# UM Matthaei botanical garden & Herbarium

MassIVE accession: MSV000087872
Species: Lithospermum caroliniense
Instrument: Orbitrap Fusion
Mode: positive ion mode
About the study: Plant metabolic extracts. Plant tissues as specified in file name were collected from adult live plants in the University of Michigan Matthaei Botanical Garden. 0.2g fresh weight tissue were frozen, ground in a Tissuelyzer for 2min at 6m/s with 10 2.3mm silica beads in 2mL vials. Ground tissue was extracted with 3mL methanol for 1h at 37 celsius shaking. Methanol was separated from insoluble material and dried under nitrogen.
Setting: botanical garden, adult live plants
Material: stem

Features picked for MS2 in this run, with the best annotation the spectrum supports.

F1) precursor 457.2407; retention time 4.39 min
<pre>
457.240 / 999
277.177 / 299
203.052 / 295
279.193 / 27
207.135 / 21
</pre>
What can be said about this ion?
Likely formula C21H38O9 ([M+Na]+, ion C21H38NaO9+). Likely class: Prenol lipids.
Peak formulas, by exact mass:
- 457.240 = C21H38NaO9+ precursor
- 279.193 = C15H28NaO3+
- 277.177 = C15H26NaO3+
- 207.135 = C11H20NaO2+
- 203.052 = C6H12NaO6+

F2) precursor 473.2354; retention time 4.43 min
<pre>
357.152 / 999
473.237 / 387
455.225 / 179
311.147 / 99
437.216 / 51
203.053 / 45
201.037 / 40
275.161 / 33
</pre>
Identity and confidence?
Likely formula C21H38O10 ([M+Na]+, ion C21H38NaO10+).
Peak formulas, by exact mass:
- 473.237 = C21H38NaO10+ precursor
- 455.225 = C21H36NaO9+
- 357.152 = C15H26NaO8+
- 311.147 = C14H24NaO6+
- 203.053 = C6H12NaO6+

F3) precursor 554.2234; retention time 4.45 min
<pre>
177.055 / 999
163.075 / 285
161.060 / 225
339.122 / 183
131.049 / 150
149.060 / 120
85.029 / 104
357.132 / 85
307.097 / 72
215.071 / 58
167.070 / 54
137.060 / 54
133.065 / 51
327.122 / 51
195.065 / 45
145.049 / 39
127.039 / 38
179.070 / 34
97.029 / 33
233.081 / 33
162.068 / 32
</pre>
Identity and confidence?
Likely formula C26H32O12 ([M+NH4]+, ion C26H36NO12+).
Peak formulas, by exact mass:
- 357.132 = C20H21O6+
- 327.122 = C19H19O5+
- 215.071 = C13H11O3+
- 195.065 = C10H11O4+
- 177.055 = C10H9O3+
- 167.070 = C9H11O3+
- 163.075 = C10H11O2+
- 161.060 = C10H9O2+
- 149.060 = C9H9O2+
- 137.060 = C8H9O2+
- 133.065 = C9H9O+
- 131.049 = C9H7O+
- 85.029 = C4H5O2+

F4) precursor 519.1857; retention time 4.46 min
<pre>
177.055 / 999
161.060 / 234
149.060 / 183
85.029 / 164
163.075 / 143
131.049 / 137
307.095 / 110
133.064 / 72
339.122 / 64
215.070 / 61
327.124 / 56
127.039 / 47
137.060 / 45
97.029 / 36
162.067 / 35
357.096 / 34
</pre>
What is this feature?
The ion is C26H31O11+.
Peak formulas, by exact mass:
- 339.122 = C20H19O5+
- 327.124 = C19H19O5+
- 215.070 = C13H11O3+
- 177.055 = C10H9O3+
- 163.075 = C10H11O2+
- 161.060 = C10H9O2+
- 149.060 = C9H9O2+
- 137.060 = C8H9O2+
- 133.064 = C9H9O+
- 131.049 = C9H7O+
- 127.039 = C6H7O3+
- 85.029 = C4H5O2+

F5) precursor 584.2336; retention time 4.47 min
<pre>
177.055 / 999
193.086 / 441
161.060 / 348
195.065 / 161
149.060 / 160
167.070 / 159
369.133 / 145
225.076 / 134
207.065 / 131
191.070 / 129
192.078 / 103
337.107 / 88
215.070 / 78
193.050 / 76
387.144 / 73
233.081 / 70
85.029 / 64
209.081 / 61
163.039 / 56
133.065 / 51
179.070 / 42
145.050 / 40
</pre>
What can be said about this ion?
Likely formula C27H34O13 ([M+NH4]+, ion C27H38NO13+). Likely class: Benzodioxanes.
Chance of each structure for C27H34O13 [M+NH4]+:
- COc1cc(C=CCO)cc2c1OC(CO)C(c1cc(OC)c(OC3OC(CO)C(O)C(O)C3O)c(OC)c1)O2 (in silico) 0.15
- none of these 0.85
Peak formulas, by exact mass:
- 387.144 = C21H23O7+
- 233.081 = C13H13O4+
- 225.076 = C11H13O5+
- 215.070 = C13H11O3+
- 209.081 = C11H13O4+
- 207.065 = C11H11O4+
- 195.065 = C10H11O4+
- 193.086 = C11H13O3+
- 193.050 = C10H9O4+
- 192.078 = C11H12O3+•
- 191.070 = C11H11O3+
- 179.070 = C10H11O3+
- 177.055 = C10H9O3+
- 167.070 = C9H11O3+
- 163.039 = C9H7O3+
- 161.060 = C10H9O2+
- 149.060 = C9H9O2+
- 145.050 = C6H9O4+
- 133.065 = C9H9O+
- 85.029 = C4H5O2+

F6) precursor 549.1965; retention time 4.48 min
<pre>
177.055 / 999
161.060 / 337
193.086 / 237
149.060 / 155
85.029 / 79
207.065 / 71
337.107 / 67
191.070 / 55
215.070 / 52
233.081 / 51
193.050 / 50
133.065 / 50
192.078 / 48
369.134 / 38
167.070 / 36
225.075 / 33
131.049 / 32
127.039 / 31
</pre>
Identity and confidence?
The ion is C27H33O12+.
Peak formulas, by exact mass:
- 337.107 = C20H17O5+
- 233.081 = C13H13O4+
- 215.070 = C13H11O3+
- 207.065 = C11H11O4+
- 193.086 = C11H13O3+
- 193.050 = C10H9O4+
- 191.070 = C11H11O3+
- 177.055 = C10H9O3+
- 161.060 = C10H9O2+
- 149.060 = C9H9O2+
- 133.065 = C9H9O+
- 85.029 = C4H5O2+

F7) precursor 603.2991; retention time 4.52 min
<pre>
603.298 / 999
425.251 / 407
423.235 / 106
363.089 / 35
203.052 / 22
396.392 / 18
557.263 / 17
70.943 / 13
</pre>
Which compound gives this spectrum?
Likely formula C27H48O13 ([M+Na]+, ion C27H48NaO13+).
Chance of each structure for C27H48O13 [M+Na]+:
- C=CC(C)(CCC=C(C)CCC(OC1OC(CO)C(O)C(O)C1O)C(C)(C)O)OC1OC(CO)C(O)C(O)C1O (in silico) 0.13
- C=CC(C)(CCC=C(C)CCC(O)C(C)(C)OC1OC(CO)C(O)C(O)C1O)OC1OC(CO)C(O)C(O)C1O (in silico) 0.05
- none of these 0.82
Peak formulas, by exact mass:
- 603.298 = C27H48NaO13+ precursor
- 425.251 = C21H38NaO7+
- 423.235 = C21H36NaO7+
- 363.089 = C12H20NaO11+
- 203.052 = C6H12NaO6+

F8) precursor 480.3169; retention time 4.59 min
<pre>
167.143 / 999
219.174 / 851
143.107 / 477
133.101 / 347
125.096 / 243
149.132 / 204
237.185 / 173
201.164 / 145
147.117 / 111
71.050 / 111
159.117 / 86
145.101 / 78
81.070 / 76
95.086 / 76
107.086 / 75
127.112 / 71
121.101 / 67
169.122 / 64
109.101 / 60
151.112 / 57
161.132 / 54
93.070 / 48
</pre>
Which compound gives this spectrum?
Likely formula C23H42O9 ([M+NH4]+, ion C23H46NO9+).
Peak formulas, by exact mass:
- 237.185 = C15H25O2+
- 219.174 = C15H23O+
- 201.164 = C15H21+
- 169.122 = C10H17O2+
- 167.143 = C11H19O+
- 161.132 = C12H17+
- 159.117 = C12H15+
- 151.112 = C10H15O+
- 149.132 = C11H17+
- 147.117 = C11H15+
- 145.101 = C11H13+
- 143.107 = C8H15O2+
- 133.101 = C10H13+
- 127.112 = C8H15O+
- 125.096 = C8H13O+
- 121.101 = C9H13+
- 109.101 = C8H13+
- 107.086 = C8H11+
- 95.086 = C7H11+
- 93.070 = C7H9+
- 81.070 = C6H9+
- 71.050 = C4H7O+

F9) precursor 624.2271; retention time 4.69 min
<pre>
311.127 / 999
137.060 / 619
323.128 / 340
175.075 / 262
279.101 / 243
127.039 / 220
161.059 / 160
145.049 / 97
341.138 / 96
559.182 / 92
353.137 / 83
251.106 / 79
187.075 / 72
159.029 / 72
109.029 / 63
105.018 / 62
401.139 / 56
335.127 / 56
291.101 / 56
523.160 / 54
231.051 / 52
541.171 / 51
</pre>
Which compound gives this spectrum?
Likely formula C29H34O14 ([M+NH4]+, ion C29H38NO14+). Likely class: 2-arylbenzofuran flavonoids.
Peak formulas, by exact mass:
- 559.182 = C28H31O12+
- 541.171 = C28H29O11+
- 523.160 = C28H27O10+
- 353.137 = C21H21O5+
- 341.138 = C20H21O5+
- 335.127 = C21H19O4+
- 323.128 = C20H19O4+
- 311.127 = C19H19O4+
- 291.101 = C19H15O3+
- 279.101 = C18H15O3+
- 251.106 = C17H15O2+
- 231.051 = C9H11O7+
- 187.075 = C12H11O2+
- 175.075 = C11H11O2+
- 161.059 = C10H9O2+
- 159.029 = C6H7O5+
- 145.049 = C6H9O4+
- 137.060 = C8H9O2+
- 127.039 = C6H7O3+
- 109.029 = C6H5O2+
- 105.018 = C3H5O4+

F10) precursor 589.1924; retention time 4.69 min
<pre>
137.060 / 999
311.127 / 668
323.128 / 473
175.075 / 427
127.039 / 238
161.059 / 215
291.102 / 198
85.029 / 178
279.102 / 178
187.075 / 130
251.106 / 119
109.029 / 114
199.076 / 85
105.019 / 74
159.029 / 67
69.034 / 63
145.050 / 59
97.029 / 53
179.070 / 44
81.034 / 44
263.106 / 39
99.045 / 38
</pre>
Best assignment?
The ion is C29H33O13+.
Peak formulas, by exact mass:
- 323.128 = C20H19O4+
- 311.127 = C19H19O4+
- 291.102 = C19H15O3+
- 279.102 = C18H15O3+
- 251.106 = C17H15O2+
- 199.076 = C13H11O2+
- 187.075 = C12H11O2+
- 179.070 = C10H11O3+
- 175.075 = C11H11O2+
- 161.059 = C10H9O2+
- 159.029 = C6H7O5+
- 145.050 = C6H9O4+
- 137.060 = C8H9O2+
- 127.039 = C6H7O3+
- 109.029 = C6H5O2+
- 105.019 = C3H5O4+
- 97.029 = C5H5O2+
- 85.029 = C4H5O2+
- 81.034 = C5H5O+
- 69.034 = C4H5O+

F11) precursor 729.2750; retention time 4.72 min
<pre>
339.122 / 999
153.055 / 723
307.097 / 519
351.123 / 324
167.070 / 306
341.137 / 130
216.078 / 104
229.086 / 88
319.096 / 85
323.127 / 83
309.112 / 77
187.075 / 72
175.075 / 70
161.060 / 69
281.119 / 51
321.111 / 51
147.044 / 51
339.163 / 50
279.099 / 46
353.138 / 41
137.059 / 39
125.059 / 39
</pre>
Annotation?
The ion is C37H45O15+.
Peak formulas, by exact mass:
- 353.138 = C21H21O5+
- 351.123 = C21H19O5+
- 339.122 = C20H19O5+
- 323.127 = C20H19O4+
- 321.111 = C20H17O4+
- 319.096 = C20H15O4+
- 309.112 = C19H17O4+
- 307.097 = C19H15O4+
- 281.119 = C18H17O3+
- 229.086 = C14H13O3+
- 216.078 = C13H12O3+•
- 187.075 = C12H11O2+
- 175.075 = C11H11O2+
- 167.070 = C9H11O3+
- 161.060 = C10H9O2+
- 153.055 = C8H9O3+
- 147.044 = C9H7O2+

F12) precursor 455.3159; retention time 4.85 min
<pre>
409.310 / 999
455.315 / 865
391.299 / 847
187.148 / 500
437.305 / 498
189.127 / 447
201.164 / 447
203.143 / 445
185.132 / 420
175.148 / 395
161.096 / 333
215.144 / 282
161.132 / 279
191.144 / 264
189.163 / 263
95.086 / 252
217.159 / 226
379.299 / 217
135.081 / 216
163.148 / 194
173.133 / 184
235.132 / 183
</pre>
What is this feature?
The ion is C29H43O4+.
Peak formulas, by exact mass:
- 455.315 = C29H43O4+ precursor
- 437.305 = C29H41O3+
- 409.310 = C28H41O2+
- 391.299 = C28H39O+
- 379.299 = C27H39O+
- 235.132 = C14H19O3+
- 217.159 = C15H21O+
- 215.144 = C15H19O+
- 203.143 = C14H19O+
- 201.164 = C15H21+
- 191.144 = C13H19O+
- 189.163 = C14H21+
- 189.127 = C13H17O+
- 187.148 = C14H19+
- 185.132 = C14H17+
- 175.148 = C13H19+
- 173.133 = C13H17+
- 163.148 = C12H19+
- 161.132 = C12H17+
- 161.096 = C11H13O+
- 135.081 = C9H11O+
- 95.086 = C7H11+

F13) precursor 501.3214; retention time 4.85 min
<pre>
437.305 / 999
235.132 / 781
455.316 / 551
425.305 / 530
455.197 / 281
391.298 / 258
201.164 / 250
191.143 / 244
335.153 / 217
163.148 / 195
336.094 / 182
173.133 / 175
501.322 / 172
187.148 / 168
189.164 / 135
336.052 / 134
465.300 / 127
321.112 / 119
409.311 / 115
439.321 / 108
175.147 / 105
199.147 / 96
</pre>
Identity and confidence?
The ion is C30H45O6+.
Peak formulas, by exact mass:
- 501.322 = C30H45O6+ precursor
- 465.300 = C30H41O4+
- 455.316 = C29H43O4+
- 439.321 = C29H43O3+
- 437.305 = C29H41O3+
- 425.305 = C28H41O3+
- 409.311 = C28H41O2+
- 235.132 = C14H19O3+
- 201.164 = C15H21+
- 199.147 = C15H19+
- 191.143 = C13H19O+
- 189.164 = C14H21+
- 187.148 = C14H19+
- 175.147 = C13H19+
- 173.133 = C13H17+
- 163.148 = C12H19+

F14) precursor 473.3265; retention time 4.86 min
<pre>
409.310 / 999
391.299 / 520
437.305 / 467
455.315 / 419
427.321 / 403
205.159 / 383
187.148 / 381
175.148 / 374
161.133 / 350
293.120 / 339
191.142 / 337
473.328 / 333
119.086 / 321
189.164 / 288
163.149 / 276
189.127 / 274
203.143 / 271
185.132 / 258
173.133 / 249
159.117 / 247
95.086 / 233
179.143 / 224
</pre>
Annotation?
The ion is C29H45O5+. Likely class: Prenol lipids.
Peak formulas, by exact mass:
- 473.328 = C29H45O5+ precursor
- 455.315 = C29H43O4+
- 437.305 = C29H41O3+
- 427.321 = C28H43O3+
- 409.310 = C28H41O2+
- 391.299 = C28H39O+
- 205.159 = C14H21O+
- 203.143 = C14H19O+
- 191.142 = C13H19O+
- 189.164 = C14H21+
- 189.127 = C13H17O+
- 187.148 = C14H19+
- 185.132 = C14H17+
- 179.143 = C12H19O+
- 175.148 = C13H19+
- 173.133 = C13H17+
- 163.149 = C12H19+
- 161.133 = C12H17+
- 159.117 = C12H15+
- 119.086 = C9H11+
- 95.086 = C7H11+

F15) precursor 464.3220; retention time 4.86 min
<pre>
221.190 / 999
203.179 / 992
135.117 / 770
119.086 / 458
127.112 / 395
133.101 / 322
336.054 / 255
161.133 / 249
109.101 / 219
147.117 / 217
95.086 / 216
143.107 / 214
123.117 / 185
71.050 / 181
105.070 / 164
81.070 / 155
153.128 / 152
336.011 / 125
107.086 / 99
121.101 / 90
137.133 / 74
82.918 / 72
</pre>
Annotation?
Likely formula C23H42O8 ([M+NH4]+, ion C23H46NO8+).
Peak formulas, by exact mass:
- 221.190 = C15H25O+
- 203.179 = C15H23+
- 161.133 = C12H17+
- 153.128 = C10H17O+
- 147.117 = C11H15+
- 143.107 = C8H15O2+
- 137.133 = C10H17+
- 135.117 = C10H15+
- 133.101 = C10H13+
- 127.112 = C8H15O+
- 123.117 = C9H15+
- 121.101 = C9H13+
- 119.086 = C9H11+
- 109.101 = C8H13+
- 107.086 = C8H11+
- 105.070 = C8H9+
- 95.086 = C7H11+
- 81.070 = C6H9+
- 71.050 = C4H7O+

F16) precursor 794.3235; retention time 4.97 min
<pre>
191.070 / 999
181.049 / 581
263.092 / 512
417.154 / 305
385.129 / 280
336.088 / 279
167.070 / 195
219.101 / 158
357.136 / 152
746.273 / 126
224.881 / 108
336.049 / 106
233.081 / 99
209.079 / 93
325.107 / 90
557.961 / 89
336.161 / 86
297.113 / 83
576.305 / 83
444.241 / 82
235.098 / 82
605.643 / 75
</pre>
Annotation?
The ion is C38H52NO17+.
Peak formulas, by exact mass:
- 417.154 = C22H25O8+
- 385.129 = C21H21O7+
- 357.136 = C23H19NO3+•
- 336.161 = C21H22NO3+
- 336.088 = C19H14NO5+
- 336.049 = C18H10NO6+
- 325.107 = C19H17O5+
- 297.113 = C18H17O4+
- 263.092 = C14H15O5+
- 235.098 = C13H15O4+
- 233.081 = C13H13O4+
- 219.101 = C13H15O3+
- 191.070 = C11H11O3+
- 181.049 = C9H9O4+
- 167.070 = C9H11O3+

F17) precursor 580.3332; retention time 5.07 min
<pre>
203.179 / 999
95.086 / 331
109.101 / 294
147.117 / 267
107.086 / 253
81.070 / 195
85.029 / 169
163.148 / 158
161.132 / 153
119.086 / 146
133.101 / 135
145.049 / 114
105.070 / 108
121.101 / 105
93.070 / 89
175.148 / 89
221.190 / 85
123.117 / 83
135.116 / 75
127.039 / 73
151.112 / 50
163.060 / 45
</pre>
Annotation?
Likely formula C27H46O12 ([M+NH4]+, ion C27H50NO12+).
Peak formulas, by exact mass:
- 221.190 = C15H25O+
- 203.179 = C15H23+
- 175.148 = C13H19+
- 163.148 = C12H19+
- 163.060 = C6H11O5+
- 161.132 = C12H17+
- 151.112 = C10H15O+
- 147.117 = C11H15+
- 145.049 = C6H9O4+
- 135.116 = C10H15+
- 133.101 = C10H13+
- 127.039 = C6H7O3+
- 123.117 = C9H15+
- 121.101 = C9H13+
- 119.086 = C9H11+
- 109.101 = C8H13+
- 107.086 = C8H11+
- 105.070 = C8H9+
- 95.086 = C7H11+
- 93.070 = C7H9+
- 85.029 = C4H5O2+
- 81.070 = C6H9+

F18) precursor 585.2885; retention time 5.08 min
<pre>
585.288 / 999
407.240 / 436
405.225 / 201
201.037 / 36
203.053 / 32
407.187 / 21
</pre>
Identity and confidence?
Likely formula C27H46O12 ([M+Na]+, ion C27H46NaO12+). Likely class: Prenol lipids.
Peak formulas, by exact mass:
- 585.288 = C27H46NaO12+ precursor
- 407.240 = C21H36NaO6+
- 405.225 = C21H34NaO6+
- 203.053 = C6H12NaO6+
- 201.037 = C6H10NaO6+

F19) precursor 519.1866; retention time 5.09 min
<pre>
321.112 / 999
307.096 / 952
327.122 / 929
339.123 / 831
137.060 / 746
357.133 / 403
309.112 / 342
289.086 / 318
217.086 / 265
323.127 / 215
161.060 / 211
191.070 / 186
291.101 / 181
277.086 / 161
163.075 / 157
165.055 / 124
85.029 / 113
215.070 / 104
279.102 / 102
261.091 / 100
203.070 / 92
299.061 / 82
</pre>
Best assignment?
The ion is C26H31O11+.
Peak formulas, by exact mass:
- 357.133 = C20H21O6+
- 339.123 = C20H19O5+
- 327.122 = C19H19O5+
- 323.127 = C20H19O4+
- 321.112 = C20H17O4+
- 309.112 = C19H17O4+
- 307.096 = C19H15O4+
- 299.061 = C9H15O11+
- 291.101 = C19H15O3+
- 279.102 = C18H15O3+
- 277.086 = C18H13O3+
- 261.091 = C18H13O2+
- 217.086 = C13H13O3+
- 215.070 = C13H11O3+
- 203.070 = C12H11O3+
- 191.070 = C11H11O3+
- 165.055 = C9H9O3+
- 163.075 = C10H11O2+
- 161.060 = C10H9O2+
- 137.060 = C8H9O2+
- 85.029 = C4H5O2+

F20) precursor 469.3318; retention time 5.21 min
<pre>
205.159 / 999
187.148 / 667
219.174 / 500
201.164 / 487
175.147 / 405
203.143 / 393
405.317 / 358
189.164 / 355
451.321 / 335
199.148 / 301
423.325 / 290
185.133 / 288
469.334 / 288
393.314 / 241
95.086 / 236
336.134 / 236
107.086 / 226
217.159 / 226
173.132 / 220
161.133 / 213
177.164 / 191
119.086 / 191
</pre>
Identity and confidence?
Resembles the [M+H]+ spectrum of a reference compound (C=C(C)C1CCC2(C(=O)O)CCC3(C)C(CCC4C5(C)CCC(=O)C(C)(C)C5C(O)CC43C)C12, m/z 471.3469); the precursor differs by -H2. Likely C30H44O4, observed as [M+H]+. The formula is firmer than the structure.
Peak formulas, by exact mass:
- 469.334 = C30H45O4+ precursor
- 451.321 = C30H43O3+
- 405.317 = C29H41O+
- 219.174 = C15H23O+
- 217.159 = C15H21O+
- 205.159 = C14H21O+
- 203.143 = C14H19O+
- 201.164 = C15H21+
- 199.148 = C15H19+
- 189.164 = C14H21+
- 187.148 = C14H19+
- 185.133 = C14H17+
- 177.164 = C13H21+
- 173.132 = C13H17+
- 161.133 = C12H17+
- 119.086 = C9H11+
- 107.086 = C8H11+
- 95.086 = C7H11+

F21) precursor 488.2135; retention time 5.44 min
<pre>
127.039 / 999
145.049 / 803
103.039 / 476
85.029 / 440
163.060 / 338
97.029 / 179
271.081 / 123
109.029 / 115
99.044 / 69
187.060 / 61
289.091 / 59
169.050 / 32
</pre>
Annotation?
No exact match. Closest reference: 2-(hydroxymethyl)-6-[[3,4,5-trihydroxy-6-(4-prop-2-enylphenoxy)oxan-2-yl]methoxy]oxane-3,4,5-triol, C=CCc1ccc(OC2OC(COC3OC(CO)C(O)C(O)C3O)C(O)C(O)C2O)cc1 ([M+NH4]+ 476.2126), shifted by +12.0000 (+C). Likely C22H30O11, observed as [M+NH4]+. The scaffold is a hypothesis.
Peak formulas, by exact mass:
- 289.091 = C12H17O8+
- 271.081 = C12H15O7+
- 163.060 = C6H11O5+
- 145.049 = C6H9O4+
- 127.039 = C6H7O3+
- 109.029 = C6H5O2+
- 103.039 = C4H7O3+
- 99.044 = C5H7O2+
- 97.029 = C5H5O2+
- 85.029 = C4H5O2+

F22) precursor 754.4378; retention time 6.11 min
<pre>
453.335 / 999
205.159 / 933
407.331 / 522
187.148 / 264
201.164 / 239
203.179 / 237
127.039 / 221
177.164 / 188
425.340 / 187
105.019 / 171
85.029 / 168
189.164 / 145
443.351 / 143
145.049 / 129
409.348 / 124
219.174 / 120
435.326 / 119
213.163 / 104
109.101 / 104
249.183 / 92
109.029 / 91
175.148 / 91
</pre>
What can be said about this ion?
Likely formula C39H60O13 ([M+NH4]+, ion C39H64NO13+). Likely class: Prenol lipids.
Peak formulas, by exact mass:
- 453.335 = C30H45O3+
- 443.351 = C29H47O3+
- 435.326 = C30H43O2+
- 425.340 = C29H45O2+
- 409.348 = C29H45O+
- 407.331 = C29H43O+
- 219.174 = C15H23O+
- 213.163 = C16H21+
- 205.159 = C14H21O+
- 203.179 = C15H23+
- 201.164 = C15H21+
- 189.164 = C14H21+
- 187.148 = C14H19+
- 177.164 = C13H21+
- 175.148 = C13H19+
- 145.049 = C6H9O4+
- 127.039 = C6H7O3+
- 109.101 = C8H13+
- 109.029 = C6H5O2+
- 105.019 = C3H5O4+
- 85.029 = C4H5O2+

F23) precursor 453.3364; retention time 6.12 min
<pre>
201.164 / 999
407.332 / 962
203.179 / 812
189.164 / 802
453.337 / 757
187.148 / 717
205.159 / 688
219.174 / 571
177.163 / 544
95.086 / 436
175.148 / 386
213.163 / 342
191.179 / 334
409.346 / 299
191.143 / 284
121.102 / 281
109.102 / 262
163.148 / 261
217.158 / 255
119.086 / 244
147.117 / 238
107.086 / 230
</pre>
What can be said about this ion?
The ion is C30H45O3+. Likely class: Prenol lipids.
Peak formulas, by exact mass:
- 453.337 = C30H45O3+ precursor
- 409.346 = C29H45O+
- 407.332 = C29H43O+
- 219.174 = C15H23O+
- 217.158 = C15H21O+
- 213.163 = C16H21+
- 205.159 = C14H21O+
- 203.179 = C15H23+
- 201.164 = C15H21+
- 191.179 = C14H23+
- 191.143 = C13H19O+
- 189.164 = C14H21+
- 187.148 = C14H19+
- 177.163 = C13H21+
- 175.148 = C13H19+
- 163.148 = C12H19+
- 147.117 = C11H15+
- 121.102 = C9H13+
- 119.086 = C9H11+
- 109.102 = C8H13+
- 107.086 = C8H11+
- 95.086 = C7H11+

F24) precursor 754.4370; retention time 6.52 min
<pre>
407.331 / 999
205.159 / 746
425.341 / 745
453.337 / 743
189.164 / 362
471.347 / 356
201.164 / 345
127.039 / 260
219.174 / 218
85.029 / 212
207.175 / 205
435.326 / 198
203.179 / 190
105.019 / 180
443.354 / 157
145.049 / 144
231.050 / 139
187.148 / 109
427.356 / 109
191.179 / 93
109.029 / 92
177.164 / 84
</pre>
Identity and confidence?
Likely formula C39H60O13 ([M+NH4]+, ion C39H64NO13+). Likely class: Prenol lipids.
Peak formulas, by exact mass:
- 471.347 = C30H47O4+
- 453.337 = C30H45O3+
- 443.354 = C29H47O3+
- 435.326 = C30H43O2+
- 427.356 = C29H47O2+
- 425.341 = C29H45O2+
- 407.331 = C29H43O+
- 231.050 = C9H11O7+
- 219.174 = C15H23O+
- 207.175 = C14H23O+
- 205.159 = C14H21O+
- 203.179 = C15H23+
- 201.164 = C15H21+
- 191.179 = C14H23+
- 189.164 = C14H21+
- 187.148 = C14H19+
- 177.164 = C13H21+
- 145.049 = C6H9O4+
- 127.039 = C6H7O3+
- 109.029 = C6H5O2+
- 105.019 = C3H5O4+
- 85.029 = C4H5O2+

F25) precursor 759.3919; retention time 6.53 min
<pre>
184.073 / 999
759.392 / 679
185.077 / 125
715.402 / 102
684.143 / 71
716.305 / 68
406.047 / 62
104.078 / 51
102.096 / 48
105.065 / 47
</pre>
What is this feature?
Not annotated.
